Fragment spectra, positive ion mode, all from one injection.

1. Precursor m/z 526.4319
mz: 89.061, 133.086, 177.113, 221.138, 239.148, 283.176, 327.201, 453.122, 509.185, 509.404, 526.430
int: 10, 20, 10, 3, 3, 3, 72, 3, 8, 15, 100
ion: -, -, -, -, -, C12H27O7+, C14H31O8+ (loss of C13H29N), -, -, C27H57O8+ (loss of NH3), C27H60NO8+ (precursor)
Interpretation: C27H60NO8+; most likely C27H56O8 as [M+NH4]+. No structure assigned. Eluted at 2.0 min.

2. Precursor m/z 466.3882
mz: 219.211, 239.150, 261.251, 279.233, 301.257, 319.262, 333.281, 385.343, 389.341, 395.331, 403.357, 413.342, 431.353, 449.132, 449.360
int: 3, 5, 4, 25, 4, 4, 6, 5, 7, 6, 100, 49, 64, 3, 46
ion: -, -, -, C18H31O2+ (loss of C10H21NO2), -, -, C22H37O2+ (loss of C6H15NO2), -, C26H45O2+ (loss of C2H7NO2), C28H43O+ (loss of H9NO3), C27H47O2+ (loss of CH5NO2), C28H45O2+ (loss of 2 H2O + NH3), C28H47O3+ (loss of H2O + NH3), -, -
Interpretation: The ion is C28H52NO4+. Eluted at 2.0 min.

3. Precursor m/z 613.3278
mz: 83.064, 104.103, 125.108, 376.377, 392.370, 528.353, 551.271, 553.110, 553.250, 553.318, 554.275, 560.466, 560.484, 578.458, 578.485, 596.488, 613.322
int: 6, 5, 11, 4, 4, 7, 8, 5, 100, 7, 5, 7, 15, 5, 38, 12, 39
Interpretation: Unknown. Eluted at 2.0 min.

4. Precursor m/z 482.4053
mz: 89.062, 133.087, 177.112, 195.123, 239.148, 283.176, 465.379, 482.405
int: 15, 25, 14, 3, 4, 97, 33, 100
ion: -, -, -, -, C10H23O6+, C12H27O7+ (loss of C13H29N), C25H53O7+ (loss of NH3), C25H56NO7+ (precursor)
Interpretation: C25H56NO7+; most likely C25H52O7 as [M+NH4]+. No structure assigned. Eluted at 2.0 min.
Structure candidates for C25H52O7 [M+NH4]+, most likely first: CCCCCCCCCCCCCOCCOCCOCCOCCOCCOCCO 22%; CCCCCCCCCCCC(C)OCCOCCOCCOCCOCCOCCO (in silico) 10%; not listed 68%

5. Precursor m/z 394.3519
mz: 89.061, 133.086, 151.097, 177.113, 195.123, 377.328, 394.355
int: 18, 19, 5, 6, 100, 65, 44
ion: -, -, C6H15O4+, -, C8H19O5+ (loss of C13H29N), C21H45O5+ (loss of NH3), C21H48NO5+ (precursor)
Interpretation: C21H48NO5+; most likely C21H44O5 as [M+NH4]+. No structure assigned. Class: Organooxygen compounds. Eluted at 2.1 min.
Structure candidates for C21H44O5 [M+NH4]+, most likely first: 2-[2-[2-(2-tridecoxyethoxy)ethoxy]ethoxy]ethanol, CCCCCCCCCCCCCOCCOCCOCCOCCO 26%; 2-[2-[2-[2-(11-methyldodecoxy)ethoxy]ethoxy]ethoxy]ethanol, CC(C)CCCCCCCCCCOCCOCCOCCOCCO 3%; not listed 71%

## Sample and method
Source: Homo sapiens
Treatment: peak exercise
Method: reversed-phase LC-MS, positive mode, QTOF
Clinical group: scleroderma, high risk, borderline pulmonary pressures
Material: plasma
Project: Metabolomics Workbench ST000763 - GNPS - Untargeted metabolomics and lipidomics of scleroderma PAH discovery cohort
